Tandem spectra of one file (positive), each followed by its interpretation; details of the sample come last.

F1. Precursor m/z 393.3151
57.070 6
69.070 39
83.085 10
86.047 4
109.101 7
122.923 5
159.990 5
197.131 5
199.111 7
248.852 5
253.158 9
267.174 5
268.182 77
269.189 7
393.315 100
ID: Composition C28H41O+; not identified further. Class: Steroids and steroid derivatives. RT 9.7 min.
Annotated peaks: m/z 57.070 C4H9+ | m/z 69.070 C5H9+ | m/z 83.085 C6H11+ | m/z 109.101 C8H13+ | m/z 199.111 C14H15O+ (loss of C14H26) | m/z 253.158 C18H21O+ (loss of C10H20) | m/z 267.174 C19H23O+ (loss of C9H18) | m/z 268.182 C19H24O+• | m/z 269.189 C19H25O+ (loss of C9H16) | m/z 393.315 C28H41O+ precursor

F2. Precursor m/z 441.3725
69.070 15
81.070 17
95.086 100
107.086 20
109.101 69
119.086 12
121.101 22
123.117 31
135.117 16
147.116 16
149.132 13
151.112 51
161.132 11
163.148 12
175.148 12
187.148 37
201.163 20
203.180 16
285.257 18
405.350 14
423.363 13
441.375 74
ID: C30H49O2+; most likely C30H48O2 as [M+H]+. No structure assigned. Class: Prenol lipids. RT 8.6 min.
Annotated peaks: m/z 69.070 C5H9+ | m/z 81.070 C6H9+ | m/z 95.086 C7H11+ | m/z 107.086 C8H11+ | m/z 109.101 C8H13+ | m/z 119.086 C9H11+ | m/z 121.101 C9H13+ | m/z 123.117 C9H15+ | m/z 135.117 C10H15+ | m/z 147.116 C11H15+ | m/z 149.132 C11H17+ | m/z 151.112 C10H15O+ | m/z 161.132 C12H17+ | m/z 163.148 C12H19+ | m/z 175.148 C13H19+ | m/z 187.148 C14H19+ | m/z 201.163 C15H21+ | m/z 203.180 C15H23+ | m/z 285.257 C21H33+ (loss of C9H16O2) | m/z 405.350 C30H45+ (loss of 2 H2O) | m/z 423.363 C30H47O+ (loss of H2O) | m/z 441.375 C30H49O2+ precursor
Structure candidates for C30H48O2 [M+H]+, most likely first: 22-Hydoxy-2-hopen-1-one, CC(C)(O)C1CCC2(C)C1CCC1(C)C2CCC2C3(C)C(=O)C=CC(C)(C)C3CCC21C 0.49 | Kulinone, CC(C)=CCCC(C)C1C(O)CC2(C)C3=CCC4C(C)(C)C(=O)CCC4(C)C3CCC12C 0.10 | CC1C(=O)C=CC2C1(C)CCC1C2(C)CCC2(C)C3CC(C)(C)CC(O)C3(C)CCC12C 0.03 | not listed 0.38

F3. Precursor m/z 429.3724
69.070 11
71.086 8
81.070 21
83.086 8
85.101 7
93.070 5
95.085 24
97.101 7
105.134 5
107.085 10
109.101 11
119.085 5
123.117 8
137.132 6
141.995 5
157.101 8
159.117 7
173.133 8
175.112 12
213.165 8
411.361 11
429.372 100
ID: Composition C29H49O2+; not identified further. Class: Steroids and steroid derivatives. RT 9.3 min.
Annotated peaks: m/z 69.070 C5H9+ | m/z 71.086 C5H11+ | m/z 81.070 C6H9+ | m/z 83.086 C6H11+ | m/z 85.101 C6H13+ | m/z 93.070 C7H9+ | m/z 95.085 C7H11+ | m/z 97.101 C7H13+ | m/z 107.085 C8H11+ | m/z 109.101 C8H13+ | m/z 119.085 C9H11+ | m/z 123.117 C9H15+ | m/z 137.132 C10H17+ | m/z 157.101 C12H13+ | m/z 159.117 C12H15+ | m/z 173.133 C13H17+ | m/z 175.112 C12H15O+ | m/z 213.165 C16H21+ | m/z 411.361 C29H47O+ (loss of H2O) | m/z 429.372 C29H49O2+ precursor

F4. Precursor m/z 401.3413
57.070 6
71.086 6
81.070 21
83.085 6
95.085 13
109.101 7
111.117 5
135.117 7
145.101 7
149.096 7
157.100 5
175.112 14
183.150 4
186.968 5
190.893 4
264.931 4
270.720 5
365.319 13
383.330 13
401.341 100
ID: Composition C27H45O2+; not identified further. Class: Steroids and steroid derivatives. RT 8.8 min.
Annotated peaks: m/z 57.070 C4H9+ | m/z 71.086 C5H11+ | m/z 81.070 C6H9+ | m/z 83.085 C6H11+ | m/z 95.085 C7H11+ | m/z 109.101 C8H13+ | m/z 111.117 C8H15+ | m/z 135.117 C10H15+ | m/z 145.101 C11H13+ | m/z 149.096 C10H13O+ | m/z 157.100 C12H13+ | m/z 175.112 C12H15O+ | m/z 365.319 C27H41+ (loss of 2 H2O) | m/z 383.330 C27H43O+ (loss of H2O) | m/z 401.341 C27H45O2+ precursor

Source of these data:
Source given for the study: environmental samples
Acquired on: Q Exactive
Method: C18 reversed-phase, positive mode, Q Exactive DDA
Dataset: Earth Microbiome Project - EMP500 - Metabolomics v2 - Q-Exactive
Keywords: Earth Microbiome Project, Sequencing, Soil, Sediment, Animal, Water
